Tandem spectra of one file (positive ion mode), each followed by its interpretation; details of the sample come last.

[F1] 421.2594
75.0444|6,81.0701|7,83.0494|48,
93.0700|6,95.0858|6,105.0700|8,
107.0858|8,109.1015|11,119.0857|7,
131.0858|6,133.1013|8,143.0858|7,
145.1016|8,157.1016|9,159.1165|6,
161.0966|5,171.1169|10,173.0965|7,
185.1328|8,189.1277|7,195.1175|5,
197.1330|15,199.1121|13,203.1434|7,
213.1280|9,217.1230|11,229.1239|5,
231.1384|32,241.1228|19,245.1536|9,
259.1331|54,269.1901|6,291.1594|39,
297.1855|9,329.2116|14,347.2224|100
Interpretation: Composition C24H37O6+; not identified further. Elutes at 10.8 min.
Fragment ions: m/z 347.2224 C21H31O4+ loss of C3H6O2; m/z 329.2116 C21H29O3+ loss of C3H8O3; m/z 291.1594 C17H23O4+; m/z 269.1901 C19H25O+; m/z 259.1331 C16H19O3+; m/z 245.1536 C16H21O2+; m/z 231.1384 C15H19O2+; m/z 217.1230 C14H17O2+; m/z 213.1280 C15H17O+; m/z 203.1434 C14H19O+; m/z 199.1121 C14H15O+; m/z 197.1330 C15H17+; m/z 195.1175 C15H15+; m/z 189.1277 C13H17O+; m/z 185.1328 C14H17+; m/z 173.0965 C12H13O+; m/z 171.1169 C13H15+; m/z 161.0966 C11H13O+; m/z 159.1165 C12H15+; m/z 157.1016 C12H13+; m/z 143.0858 C11H11+; m/z 133.1013 C10H13+; m/z 119.0857 C9H11+; m/z 109.1015 C8H13+; m/z 107.0858 C8H11+; m/z 105.0700 C8H9+; m/z 95.0858 C7H11+; m/z 93.0700 C7H9+; m/z 83.0494 C5H7O+; m/z 81.0701 C6H9+; m/z 75.0444 C3H7O2+

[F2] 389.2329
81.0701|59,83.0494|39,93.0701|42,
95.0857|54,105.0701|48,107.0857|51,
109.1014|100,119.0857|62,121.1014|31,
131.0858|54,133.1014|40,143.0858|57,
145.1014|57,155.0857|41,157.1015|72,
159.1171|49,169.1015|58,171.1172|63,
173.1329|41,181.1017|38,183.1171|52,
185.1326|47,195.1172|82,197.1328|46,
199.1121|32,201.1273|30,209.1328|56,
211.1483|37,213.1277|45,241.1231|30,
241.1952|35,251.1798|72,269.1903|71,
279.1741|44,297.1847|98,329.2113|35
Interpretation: Composition C23H33O5+; not identified further. Elutes at 10.7 min.
Fragment ions: m/z 329.2113 C21H29O3+ loss of C2H4O2; m/z 297.1847 C20H25O2+ loss of C3H8O3; m/z 279.1741 C20H23O+; m/z 269.1903 C19H25O+; m/z 251.1798 C19H23+; m/z 241.1952 C18H25+; m/z 241.1231 C16H17O2+; m/z 213.1277 C15H17O+; m/z 211.1483 C16H19+; m/z 209.1328 C16H17+; m/z 201.1273 C14H17O+; m/z 199.1121 C14H15O+; m/z 197.1328 C15H17+; m/z 195.1172 C15H15+; m/z 185.1326 C14H17+; m/z 183.1171 C14H15+; m/z 181.1017 C14H13+; m/z 173.1329 C13H17+; m/z 171.1172 C13H15+; m/z 169.1015 C13H13+; m/z 159.1171 C12H15+; m/z 157.1015 C12H13+; m/z 155.0857 C12H11+; m/z 143.0858 C11H11+; m/z 133.1014 C10H13+; m/z 121.1014 C9H13+; m/z 119.0857 C9H11+; m/z 109.1014 C8H13+; m/z 107.0857 C8H11+; m/z 105.0701 C8H9+; m/z 95.0857 C7H11+; m/z 93.0701 C7H9+; m/z 83.0494 C5H7O+; m/z 81.0701 C6H9+

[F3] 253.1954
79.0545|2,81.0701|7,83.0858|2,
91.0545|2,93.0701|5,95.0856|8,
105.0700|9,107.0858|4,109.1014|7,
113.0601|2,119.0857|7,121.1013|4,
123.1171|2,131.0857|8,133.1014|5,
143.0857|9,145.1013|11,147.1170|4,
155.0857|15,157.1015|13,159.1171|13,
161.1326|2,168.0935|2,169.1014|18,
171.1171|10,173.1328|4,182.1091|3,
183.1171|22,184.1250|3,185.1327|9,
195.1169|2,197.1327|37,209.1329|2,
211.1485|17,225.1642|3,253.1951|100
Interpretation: Composition C19H25+; not identified further. Elutes at 10.7 min.
Fragment ions: m/z 253.1951 C19H25+ precursor; m/z 225.1642 C17H21+ loss of C2H4; m/z 211.1485 C16H19+ loss of C3H6; m/z 209.1329 C16H17+ loss of C3H8; m/z 197.1327 C15H17+ loss of C4H8; m/z 195.1169 C15H15+ loss of C4H10; m/z 185.1327 C14H17+ loss of C5H8; m/z 183.1171 C14H15+ loss of C5H10; m/z 173.1328 C13H17+ loss of C6H8; m/z 171.1171 C13H15+ loss of C6H10; m/z 169.1014 C13H13+ loss of C6H12; m/z 161.1326 C12H17+ loss of C7H8; m/z 159.1171 C12H15+ loss of C7H10; m/z 157.1015 C12H13+ loss of C7H12; m/z 155.0857 C12H11+ loss of C7H14; m/z 147.1170 C11H15+; m/z 143.0857 C11H11+; m/z 133.1014 C10H13+; m/z 123.1171 C9H15+; m/z 121.1013 C9H13+; m/z 119.0857 C9H11+; m/z 109.1014 C8H13+; m/z 107.0858 C8H11+; m/z 105.0700 C8H9+; m/z 95.0856 C7H11+; m/z 93.0701 C7H9+; m/z 91.0545 C7H7+; m/z 83.0858 C6H11+; m/z 81.0701 C6H9+; m/z 79.0545 C6H7+

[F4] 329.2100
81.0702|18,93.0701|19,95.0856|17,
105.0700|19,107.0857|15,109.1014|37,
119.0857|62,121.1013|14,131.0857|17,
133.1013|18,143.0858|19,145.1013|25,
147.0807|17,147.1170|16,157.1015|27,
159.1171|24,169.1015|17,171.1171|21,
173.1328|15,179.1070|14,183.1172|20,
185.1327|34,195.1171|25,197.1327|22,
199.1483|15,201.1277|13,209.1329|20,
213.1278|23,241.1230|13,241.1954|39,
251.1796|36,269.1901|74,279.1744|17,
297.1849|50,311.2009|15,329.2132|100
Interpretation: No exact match. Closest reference: sphaeropsidin C, C=CC1(C)C=C2C(=O)CC3C(C)(C)CCCC3(C(=O)O)C2(O)CC1 ([M+H-H2O]+ 315.1955), shifted by +14.0157 (+CH2). That gives C21H29O3+. Treat the relationship as a lead only. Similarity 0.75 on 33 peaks. Elutes at 10.7 min.
Fragment ions: m/z 329.2132 C21H29O3+ precursor; m/z 269.1901 C19H25O+ loss of C2H4O2; m/z 251.1796 C19H23+ loss of C2H6O3; m/z 241.1954 C18H25+ loss of C3H4O3; m/z 241.1230 C16H17O2+ loss of C5H12O; m/z 213.1278 C15H17O+; m/z 209.1329 C16H17+; m/z 201.1277 C14H17O+; m/z 199.1483 C15H19+; m/z 197.1327 C15H17+; m/z 195.1171 C15H15+; m/z 185.1327 C14H17+; m/z 183.1172 C14H15+; m/z 179.1070 C11H15O2+; m/z 173.1328 C13H17+; m/z 171.1171 C13H15+; m/z 169.1015 C13H13+; m/z 159.1171 C12H15+; m/z 157.1015 C12H13+; m/z 147.1170 C11H15+; m/z 147.0807 C10H11O+; m/z 143.0858 C11H11+; m/z 133.1013 C10H13+; m/z 121.1013 C9H13+; m/z 119.0857 C9H11+; m/z 109.1014 C8H13+; m/z 107.0857 C8H11+; m/z 105.0700 C8H9+; m/z 93.0701 C7H9+

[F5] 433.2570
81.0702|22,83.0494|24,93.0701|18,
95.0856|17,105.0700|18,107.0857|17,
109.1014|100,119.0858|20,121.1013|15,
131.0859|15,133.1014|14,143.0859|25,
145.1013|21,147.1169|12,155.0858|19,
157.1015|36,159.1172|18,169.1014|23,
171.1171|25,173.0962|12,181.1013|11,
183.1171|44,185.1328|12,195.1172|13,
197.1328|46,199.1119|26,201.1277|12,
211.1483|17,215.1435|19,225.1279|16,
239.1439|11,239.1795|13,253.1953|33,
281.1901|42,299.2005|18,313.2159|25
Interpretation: Composition C25H37O6+; not identified further. Elutes at 10.8 min.
Fragment ions: m/z 313.2159 C21H29O2+; m/z 299.2005 C20H27O2+; m/z 281.1901 C20H25O+; m/z 253.1953 C19H25+; m/z 239.1795 C18H23+; m/z 239.1439 C17H19O+; m/z 225.1279 C16H17O+; m/z 215.1435 C15H19O+; m/z 211.1483 C16H19+; m/z 201.1277 C14H17O+; m/z 199.1119 C14H15O+; m/z 197.1328 C15H17+; m/z 195.1172 C15H15+; m/z 185.1328 C14H17+; m/z 183.1171 C14H15+; m/z 181.1013 C14H13+; m/z 173.0962 C12H13O+; m/z 171.1171 C13H15+; m/z 169.1014 C13H13+; m/z 159.1172 C12H15+; m/z 157.1015 C12H13+; m/z 155.0858 C12H11+; m/z 147.1169 C11H15+; m/z 143.0859 C11H11+; m/z 133.1014 C10H13+; m/z 121.1013 C9H13+; m/z 119.0858 C9H11+; m/z 109.1014 C8H13+; m/z 107.0857 C8H11+; m/z 105.0700 C8H9+; m/z 95.0856 C7H11+; m/z 93.0701 C7H9+; m/z 83.0494 C5H7O+; m/z 81.0702 C6H9+

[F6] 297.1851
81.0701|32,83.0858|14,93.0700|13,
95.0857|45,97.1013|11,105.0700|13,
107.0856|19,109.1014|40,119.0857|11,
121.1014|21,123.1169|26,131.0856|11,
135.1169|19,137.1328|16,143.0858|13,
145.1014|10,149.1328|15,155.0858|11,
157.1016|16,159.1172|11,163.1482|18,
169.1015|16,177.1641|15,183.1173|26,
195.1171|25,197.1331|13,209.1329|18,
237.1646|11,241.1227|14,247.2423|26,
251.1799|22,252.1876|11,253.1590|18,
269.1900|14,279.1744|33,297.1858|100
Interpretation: Composition C20H25O2+; not identified further. Elutes at 10.8 min.
Fragment ions: m/z 297.1858 C20H25O2+ precursor; m/z 279.1744 C20H23O+ loss of H2O; m/z 269.1900 C19H25O+ loss of CO; m/z 253.1590 C18H21O+ loss of C2H4O; m/z 252.1876 C19H24+•; m/z 251.1799 C19H23+ loss of CH2O2; m/z 241.1227 C16H17O2+ loss of C4H8; m/z 237.1646 C18H21+ loss of C2H4O2; m/z 209.1329 C16H17+ loss of C4H8O2; m/z 197.1331 C15H17+; m/z 195.1171 C15H15+; m/z 183.1173 C14H15+; m/z 177.1641 C13H21+; m/z 169.1015 C13H13+; m/z 163.1482 C12H19+; m/z 159.1172 C12H15+; m/z 157.1016 C12H13+; m/z 155.0858 C12H11+; m/z 149.1328 C11H17+; m/z 143.0858 C11H11+; m/z 137.1328 C10H17+; m/z 135.1169 C10H15+; m/z 123.1169 C9H15+; m/z 121.1014 C9H13+; m/z 119.0857 C9H11+; m/z 109.1014 C8H13+; m/z 107.0856 C8H11+; m/z 105.0700 C8H9+; m/z 97.1013 C7H13+; m/z 95.0857 C7H11+; m/z 93.0700 C7H9+; m/z 83.0858 C6H11+; m/z 81.0701 C6H9+

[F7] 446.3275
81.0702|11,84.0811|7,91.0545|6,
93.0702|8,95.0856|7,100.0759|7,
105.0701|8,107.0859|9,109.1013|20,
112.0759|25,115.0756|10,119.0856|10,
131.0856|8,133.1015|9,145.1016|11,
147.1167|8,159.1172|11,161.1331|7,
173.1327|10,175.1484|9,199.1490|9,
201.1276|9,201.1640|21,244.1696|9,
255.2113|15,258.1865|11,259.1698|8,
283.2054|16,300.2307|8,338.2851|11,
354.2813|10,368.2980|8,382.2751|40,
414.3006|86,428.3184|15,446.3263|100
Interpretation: Tentative composition C27H44NO4+. Elutes at 11.0 min.
Fragment ions: m/z 446.3263 C27H44NO4+ precursor; m/z 414.3006 C26H40NO3+ loss of CH4O; m/z 382.2751 C25H36NO2+ loss of C2H8O2; m/z 338.2851 C24H36N+; m/z 283.2054 C20H27O+; m/z 259.1698 C17H23O2+; m/z 258.1865 C17H24NO+; m/z 255.2113 C19H27+; m/z 244.1696 C16H22NO+; m/z 201.1640 C15H21+; m/z 201.1276 C14H17O+; m/z 199.1490 C15H19+; m/z 175.1484 C13H19+; m/z 173.1327 C13H17+; m/z 161.1331 C12H17+; m/z 159.1172 C12H15+; m/z 147.1167 C11H15+; m/z 133.1015 C10H13+; m/z 119.0856 C9H11+; m/z 115.0756 C6H11O2+; m/z 112.0759 C6H10NO+; m/z 109.1013 C8H13+; m/z 107.0859 C8H11+; m/z 105.0701 C8H9+; m/z 100.0759 C5H10NO+; m/z 95.0856 C7H11+; m/z 93.0702 C7H9+; m/z 91.0545 C7H7+; m/z 84.0811 C5H10N+; m/z 81.0702 C6H9+

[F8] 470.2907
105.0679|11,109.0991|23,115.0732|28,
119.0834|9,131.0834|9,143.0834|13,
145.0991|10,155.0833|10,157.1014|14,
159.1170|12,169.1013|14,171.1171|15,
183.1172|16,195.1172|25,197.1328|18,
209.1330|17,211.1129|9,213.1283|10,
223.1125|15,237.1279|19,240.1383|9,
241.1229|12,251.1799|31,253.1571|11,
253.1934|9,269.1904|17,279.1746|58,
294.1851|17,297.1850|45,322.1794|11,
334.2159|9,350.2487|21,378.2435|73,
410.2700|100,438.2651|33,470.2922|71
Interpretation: Composition C28H40NO5+; not identified further. Elutes at 10.5 min.
Fragment ions: m/z 470.2922 C28H40NO5+ precursor; m/z 438.2651 C27H36NO4+ loss of CH4O; m/z 410.2700 C26H36NO3+ loss of C2H4O2; m/z 378.2435 C25H32NO2+ loss of C3H8O3; m/z 350.2487 C24H32NO+; m/z 334.2159 C23H28NO+; m/z 297.1850 C20H25O2+; m/z 294.1851 C20H24NO+; m/z 279.1746 C20H23O+; m/z 269.1904 C19H25O+; m/z 251.1799 C19H23+; m/z 241.1229 C16H17O2+; m/z 240.1383 C16H18NO+; m/z 237.1279 C17H17O+; m/z 223.1125 C16H15O+; m/z 213.1283 C15H17O+; m/z 211.1129 C15H15O+; m/z 209.1330 C16H17+; m/z 197.1328 C15H17+; m/z 195.1172 C15H15+; m/z 183.1172 C14H15+; m/z 171.1171 C13H15+; m/z 169.1013 C13H13+; m/z 159.1170 C12H15+; m/z 157.1014 C12H13+

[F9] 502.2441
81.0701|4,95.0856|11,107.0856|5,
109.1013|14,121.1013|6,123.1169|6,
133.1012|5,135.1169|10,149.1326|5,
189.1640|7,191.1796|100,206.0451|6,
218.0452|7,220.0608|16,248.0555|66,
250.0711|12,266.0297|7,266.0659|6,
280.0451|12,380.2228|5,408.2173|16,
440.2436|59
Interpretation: Composition C27H36NO8+; not identified further. Elutes at 10.3 min.
Fragment ions: m/z 440.2436 C26H34NO5+ loss of CH2O3; m/z 408.2173 C25H30NO4+ loss of C2H6O4; m/z 380.2228 C24H30NO3+; m/z 280.0451 C12H10NO7+; m/z 266.0659 C12H12NO6+; m/z 266.0297 C11H8NO7+; m/z 250.0711 C12H12NO5+; m/z 248.0555 C12H10NO5+; m/z 220.0608 C11H10NO4+; m/z 218.0452 C11H8NO4+; m/z 206.0451 C10H8NO4+; m/z 191.1796 C14H23+; m/z 189.1640 C14H21+; m/z 149.1326 C11H17+; m/z 135.1169 C10H15+; m/z 133.1012 C10H13+; m/z 123.1169 C9H15+; m/z 121.1013 C9H13+; m/z 109.1013 C8H13+; m/z 107.0856 C8H11+; m/z 95.0856 C7H11+; m/z 81.0701 C6H9+

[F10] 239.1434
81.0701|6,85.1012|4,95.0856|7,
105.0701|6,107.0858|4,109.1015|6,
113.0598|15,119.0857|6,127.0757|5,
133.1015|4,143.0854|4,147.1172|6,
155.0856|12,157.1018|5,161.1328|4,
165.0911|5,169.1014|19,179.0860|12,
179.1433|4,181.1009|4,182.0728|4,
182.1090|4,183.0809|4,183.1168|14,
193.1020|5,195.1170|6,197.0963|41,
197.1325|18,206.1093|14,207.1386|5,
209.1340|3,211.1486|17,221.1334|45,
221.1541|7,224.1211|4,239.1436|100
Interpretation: Composition C17H19O+; not identified further. Elutes at 10.5 min.
Fragment ions: m/z 239.1436 C17H19O+ precursor; m/z 221.1334 C17H17+ loss of H2O; m/z 211.1486 C16H19+ loss of CO; m/z 206.1093 C16H14+•; m/z 197.1325 C15H17+ loss of C2H2O; m/z 197.0963 C14H13O+ loss of C3H6; m/z 195.1170 C15H15+ loss of C2H4O; m/z 193.1020 C15H13+ loss of C2H6O; m/z 183.1168 C14H15+ loss of C3H4O; m/z 183.0809 C13H11O+ loss of C4H8; m/z 181.1009 C14H13+ loss of C3H6O; m/z 179.0860 C14H11+ loss of C3H8O; m/z 169.1014 C13H13+ loss of C4H6O; m/z 157.1018 C12H13+ loss of C5H6O; m/z 155.0856 C12H11+ loss of C5H8O; m/z 147.1172 C11H15+ loss of C6H4O; m/z 143.0854 C11H11+ loss of C6H8O; m/z 133.1015 C10H13+; m/z 119.0857 C9H11+; m/z 109.1015 C8H13+; m/z 107.0858 C8H11+; m/z 105.0701 C8H9+; m/z 95.0856 C7H11+; m/z 85.1012 C6H13+; m/z 81.0701 C6H9+

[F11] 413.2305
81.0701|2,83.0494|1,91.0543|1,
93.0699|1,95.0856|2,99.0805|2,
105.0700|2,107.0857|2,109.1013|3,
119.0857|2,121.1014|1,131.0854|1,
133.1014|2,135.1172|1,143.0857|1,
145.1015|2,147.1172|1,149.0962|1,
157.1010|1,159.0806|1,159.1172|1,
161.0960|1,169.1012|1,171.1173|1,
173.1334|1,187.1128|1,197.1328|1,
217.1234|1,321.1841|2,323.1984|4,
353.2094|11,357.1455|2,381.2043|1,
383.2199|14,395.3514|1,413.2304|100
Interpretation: Ion C23H34NaO5+, likely [M+Na]+ of C23H34O5; structure open. Elutes at 10.4 min.
Fragment ions: m/z 413.2304 C23H34NaO5+ precursor; m/z 383.2199 C22H32NaO4+ loss of CH2O; m/z 381.2043 C22H30NaO4+ loss of CH4O; m/z 353.2094 C21H30NaO3+ loss of C2H4O2; m/z 323.1984 C20H28NaO2+ loss of C3H6O3; m/z 217.1234 C14H17O2+; m/z 197.1328 C15H17+; m/z 187.1128 C13H15O+; m/z 173.1334 C13H17+; m/z 171.1173 C13H15+; m/z 169.1012 C13H13+; m/z 161.0960 C11H13O+; m/z 159.1172 C12H15+; m/z 159.0806 C11H11O+; m/z 157.1010 C12H13+; m/z 149.0962 C10H13O+; m/z 147.1172 C11H15+; m/z 143.0857 C11H11+; m/z 135.1172 C10H15+; m/z 133.1014 C10H13+; m/z 121.1014 C9H13+; m/z 119.0857 C9H11+; m/z 109.1013 C8H13+; m/z 107.0857 C8H11+; m/z 105.0700 C8H9+; m/z 99.0805 C6H11O+; m/z 95.0856 C7H11+; m/z 93.0699 C7H9+; m/z 91.0543 C7H7+; m/z 83.0494 C5H7O+; m/z 81.0701 C6H9+

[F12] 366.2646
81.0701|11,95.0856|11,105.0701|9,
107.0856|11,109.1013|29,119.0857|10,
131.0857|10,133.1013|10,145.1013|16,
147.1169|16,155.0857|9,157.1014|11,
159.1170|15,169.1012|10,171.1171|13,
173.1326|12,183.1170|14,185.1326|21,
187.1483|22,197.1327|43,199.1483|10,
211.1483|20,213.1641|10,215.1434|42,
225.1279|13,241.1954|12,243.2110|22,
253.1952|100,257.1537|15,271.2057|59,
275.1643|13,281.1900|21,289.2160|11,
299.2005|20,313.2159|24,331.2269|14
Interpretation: Ion C21H36NO4+, likely [M+NH4]+ of C21H32O4; structure open. Elutes at 10.5 min.
Fragment ions: m/z 331.2269 C21H31O3+ loss of H2O + NH3; m/z 313.2159 C21H29O2+ loss of 2 H2O + NH3; m/z 299.2005 C20H27O2+ loss of CH9NO2; m/z 289.2160 C19H29O2+ loss of C2H7NO2; m/z 281.1900 C20H25O+ loss of CH11NO3; m/z 271.2057 C19H27O+ loss of C2H9NO3; m/z 253.1952 C19H25+; m/z 243.2110 C18H27+; m/z 241.1954 C18H25+; m/z 199.1483 C15H19+; m/z 197.1327 C15H17+; m/z 187.1483 C14H19+; m/z 185.1326 C14H17+; m/z 183.1170 C14H15+; m/z 173.1326 C13H17+; m/z 171.1171 C13H15+; m/z 169.1012 C13H13+; m/z 159.1170 C12H15+; m/z 157.1014 C12H13+; m/z 155.0857 C12H11+; m/z 147.1169 C11H15+; m/z 133.1013 C10H13+; m/z 119.0857 C9H11+; m/z 109.1013 C8H13+; m/z 107.0856 C8H11+; m/z 105.0701 C8H9+; m/z 95.0856 C7H11+; m/z 81.0701 C6H9+

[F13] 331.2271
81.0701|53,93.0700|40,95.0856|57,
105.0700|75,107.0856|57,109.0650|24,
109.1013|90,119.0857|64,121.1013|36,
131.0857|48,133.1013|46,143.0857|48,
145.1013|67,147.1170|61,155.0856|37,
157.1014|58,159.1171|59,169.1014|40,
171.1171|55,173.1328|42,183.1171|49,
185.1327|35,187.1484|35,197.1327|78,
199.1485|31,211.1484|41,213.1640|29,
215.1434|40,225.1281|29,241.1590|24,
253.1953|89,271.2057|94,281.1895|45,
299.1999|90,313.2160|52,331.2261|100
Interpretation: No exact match. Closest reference: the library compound, CC1(C(=O)O)CCCC2(C)C1CCC13CC(CCC21)C1(CO)OC31 ([M+H-H2O]+ 317.2111), shifted by +14.0157 (+CH2). Ion formula C21H31O3+. The link is tentative. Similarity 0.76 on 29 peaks. Elutes at 10.5 min.
Fragment ions: m/z 331.2261 C21H31O3+ precursor; m/z 313.2160 C21H29O2+ loss of H2O; m/z 299.1999 C20H27O2+ loss of CH4O; m/z 281.1895 C20H25O+ loss of CH6O2; m/z 271.2057 C19H27O+ loss of C2H4O2; m/z 253.1953 C19H25+ loss of C2H6O3; m/z 213.1640 C16H21+; m/z 211.1484 C16H19+; m/z 199.1485 C15H19+; m/z 197.1327 C15H17+; m/z 187.1484 C14H19+; m/z 185.1327 C14H17+; m/z 183.1171 C14H15+; m/z 173.1328 C13H17+; m/z 171.1171 C13H15+; m/z 169.1014 C13H13+; m/z 159.1171 C12H15+; m/z 157.1014 C12H13+; m/z 155.0856 C12H11+; m/z 147.1170 C11H15+; m/z 143.0857 C11H11+; m/z 133.1013 C10H13+; m/z 121.1013 C9H13+; m/z 119.0857 C9H11+; m/z 109.1013 C8H13+; m/z 107.0856 C8H11+; m/z 105.0700 C8H9+; m/z 95.0856 C7H11+; m/z 93.0700 C7H9+; m/z 81.0701 C6H9+

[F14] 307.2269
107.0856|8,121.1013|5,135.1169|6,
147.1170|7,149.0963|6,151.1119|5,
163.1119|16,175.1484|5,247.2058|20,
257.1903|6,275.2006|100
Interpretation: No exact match. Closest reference: FA 18:2;O3 ([M+H-2H2O]+ 293.2111), shifted by +14.0157 (+CH2). Ion formula C19H31O3+. Suggests one more CH2 (methylated form or homolog). The link is tentative. Elutes at 10.7 min.
Fragment ions: m/z 275.2006 C18H27O2+ loss of CH4O; m/z 257.1903 C18H25O+ loss of CH6O2; m/z 247.2058 C17H27O+ loss of C2H4O2; m/z 175.1484 C13H19+; m/z 163.1119 C11H15O+; m/z 151.1119 C10H15O+; m/z 149.0963 C10H13O+; m/z 147.1170 C11H15+; m/z 135.1169 C10H15+; m/z 121.1013 C9H13+; m/z 107.0856 C8H11+

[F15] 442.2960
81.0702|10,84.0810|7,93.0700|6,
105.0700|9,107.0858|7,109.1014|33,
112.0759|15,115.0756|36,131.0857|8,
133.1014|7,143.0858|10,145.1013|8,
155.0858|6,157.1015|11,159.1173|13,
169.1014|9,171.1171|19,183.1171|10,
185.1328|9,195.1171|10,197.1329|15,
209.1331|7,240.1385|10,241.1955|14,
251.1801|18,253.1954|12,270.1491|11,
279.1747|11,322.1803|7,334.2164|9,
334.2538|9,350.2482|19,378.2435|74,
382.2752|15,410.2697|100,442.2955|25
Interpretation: Composition C27H40NO4+; not identified further. Elutes at 10.9 min.
Fragment ions: m/z 442.2955 C27H40NO4+ precursor; m/z 410.2697 C26H36NO3+ loss of CH4O; m/z 382.2752 C25H36NO2+ loss of C2H4O2; m/z 378.2435 C25H32NO2+ loss of C2H8O2; m/z 350.2482 C24H32NO+ loss of C3H8O3; m/z 334.2538 C24H32N+; m/z 279.1747 C20H23O+; m/z 270.1491 C17H20NO2+; m/z 253.1954 C19H25+; m/z 251.1801 C19H23+; m/z 241.1955 C18H25+; m/z 240.1385 C16H18NO+; m/z 209.1331 C16H17+; m/z 197.1329 C15H17+; m/z 195.1171 C15H15+; m/z 185.1328 C14H17+; m/z 183.1171 C14H15+; m/z 171.1171 C13H15+; m/z 169.1014 C13H13+; m/z 159.1173 C12H15+; m/z 157.1015 C12H13+; m/z 155.0858 C12H11+; m/z 143.0858 C11H11+; m/z 133.1014 C10H13+; m/z 115.0756 C6H11O2+; m/z 112.0759 C6H10NO+; m/z 109.1014 C8H13+; m/z 107.0858 C8H11+; m/z 105.0700 C8H9+; m/z 93.0700 C7H9+; m/z 84.0810 C5H10N+; m/z 81.0702 C6H9+

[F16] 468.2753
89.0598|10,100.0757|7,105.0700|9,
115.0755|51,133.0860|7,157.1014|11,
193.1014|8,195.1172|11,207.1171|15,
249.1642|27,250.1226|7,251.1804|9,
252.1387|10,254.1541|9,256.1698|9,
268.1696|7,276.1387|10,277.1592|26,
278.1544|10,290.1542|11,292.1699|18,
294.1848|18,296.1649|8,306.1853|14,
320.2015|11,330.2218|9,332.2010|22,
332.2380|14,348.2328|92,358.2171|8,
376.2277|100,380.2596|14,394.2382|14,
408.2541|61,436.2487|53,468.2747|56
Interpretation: Composition C28H38NO5+; not identified further. Elutes at 10.6 min.
Fragment ions: m/z 468.2747 C28H38NO5+ precursor; m/z 436.2487 C27H34NO4+ loss of CH4O; m/z 408.2541 C26H34NO3+ loss of C2H4O2; m/z 394.2382 C25H32NO3+ loss of C3H6O2; m/z 380.2596 C25H34NO2+ loss of C3H4O3; m/z 376.2277 C25H30NO2+ loss of C3H8O3; m/z 358.2171 C25H28NO+; m/z 348.2328 C24H30NO+; m/z 332.2380 C24H30N+; m/z 332.2010 C23H26NO+; m/z 330.2218 C24H28N+; m/z 320.2015 C22H26NO+; m/z 306.1853 C21H24NO+; m/z 296.1649 C19H22NO2+; m/z 294.1848 C20H24NO+; m/z 292.1699 C20H22NO+; m/z 290.1542 C20H20NO+; m/z 278.1544 C19H20NO+; m/z 277.1592 C20H21O+; m/z 276.1387 C19H18NO+; m/z 268.1696 C18H22NO+; m/z 256.1698 C17H22NO+; m/z 254.1541 C17H20NO+; m/z 252.1387 C17H18NO+; m/z 251.1804 C19H23+; m/z 250.1226 C17H16NO+; m/z 249.1642 C19H21+; m/z 207.1171 C16H15+; m/z 195.1172 C15H15+; m/z 193.1014 C15H13+; m/z 157.1014 C12H13+; m/z 115.0755 C6H11O2+; m/z 105.0700 C8H9+; m/z 100.0757 C5H10NO+

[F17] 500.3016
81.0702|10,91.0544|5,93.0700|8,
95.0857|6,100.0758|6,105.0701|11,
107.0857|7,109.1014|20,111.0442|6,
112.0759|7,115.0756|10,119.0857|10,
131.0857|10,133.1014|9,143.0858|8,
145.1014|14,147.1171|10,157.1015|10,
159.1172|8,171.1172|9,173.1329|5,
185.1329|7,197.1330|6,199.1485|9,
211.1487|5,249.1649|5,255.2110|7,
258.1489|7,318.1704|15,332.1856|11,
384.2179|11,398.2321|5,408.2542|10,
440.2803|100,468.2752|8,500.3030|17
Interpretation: Composition C29H42NO6+; not identified further. Elutes at 10.6 min.
Fragment ions: m/z 500.3030 C29H42NO6+ precursor; m/z 468.2752 C28H38NO5+ loss of CH4O; m/z 440.2803 C27H38NO4+ loss of C2H4O2; m/z 408.2542 C26H34NO3+ loss of C3H8O3; m/z 398.2321 C24H32NO4+; m/z 384.2179 C23H30NO4+; m/z 332.1856 C19H26NO4+; m/z 318.1704 C18H24NO4+; m/z 258.1489 C16H20NO2+; m/z 255.2110 C19H27+; m/z 249.1649 C19H21+; m/z 211.1487 C16H19+; m/z 199.1485 C15H19+; m/z 197.1330 C15H17+; m/z 185.1329 C14H17+; m/z 173.1329 C13H17+; m/z 171.1172 C13H15+; m/z 159.1172 C12H15+; m/z 157.1015 C12H13+; m/z 147.1171 C11H15+; m/z 143.0858 C11H11+; m/z 133.1014 C10H13+; m/z 119.0857 C9H11+; m/z 115.0756 C6H11O2+; m/z 112.0759 C6H10NO+; m/z 111.0442 C6H7O2+; m/z 109.1014 C8H13+; m/z 107.0857 C8H11+; m/z 105.0701 C8H9+; m/z 100.0758 C5H10NO+; m/z 95.0857 C7H11+; m/z 93.0700 C7H9+; m/z 91.0544 C7H7+; m/z 81.0702 C6H9+

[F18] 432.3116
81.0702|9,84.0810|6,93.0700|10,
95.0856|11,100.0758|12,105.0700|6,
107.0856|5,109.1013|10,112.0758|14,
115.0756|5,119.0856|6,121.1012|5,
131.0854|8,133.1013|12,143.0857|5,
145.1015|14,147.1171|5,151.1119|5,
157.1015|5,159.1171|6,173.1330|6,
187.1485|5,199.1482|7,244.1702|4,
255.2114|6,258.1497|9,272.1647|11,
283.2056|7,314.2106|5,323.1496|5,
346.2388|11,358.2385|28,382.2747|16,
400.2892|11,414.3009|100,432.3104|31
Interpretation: Composition C26H42NO4+; not identified further. Elutes at 10.8 min.
Fragment ions: m/z 432.3104 C26H42NO4+ precursor; m/z 414.3009 C26H40NO3+ loss of H2O; m/z 382.2747 C25H36NO2+ loss of CH6O2; m/z 358.2385 C22H32NO3+ loss of C4H10O; m/z 346.2388 C21H32NO3+ loss of C5H10O; m/z 283.2056 C20H27O+; m/z 272.1647 C17H22NO2+; m/z 258.1497 C16H20NO2+; m/z 255.2114 C19H27+; m/z 244.1702 C16H22NO+; m/z 199.1482 C15H19+; m/z 187.1485 C14H19+; m/z 173.1330 C13H17+; m/z 159.1171 C12H15+; m/z 157.1015 C12H13+; m/z 151.1119 C10H15O+; m/z 147.1171 C11H15+; m/z 143.0857 C11H11+; m/z 133.1013 C10H13+; m/z 121.1012 C9H13+; m/z 119.0856 C9H11+; m/z 115.0756 C6H11O2+; m/z 112.0758 C6H10NO+; m/z 109.1013 C8H13+; m/z 107.0856 C8H11+; m/z 105.0700 C8H9+; m/z 100.0758 C5H10NO+; m/z 95.0856 C7H11+; m/z 93.0700 C7H9+; m/z 84.0810 C5H10N+; m/z 81.0702 C6H9+

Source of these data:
Source given for the study: environmental samples
MS platform: Q Exactive
Sample: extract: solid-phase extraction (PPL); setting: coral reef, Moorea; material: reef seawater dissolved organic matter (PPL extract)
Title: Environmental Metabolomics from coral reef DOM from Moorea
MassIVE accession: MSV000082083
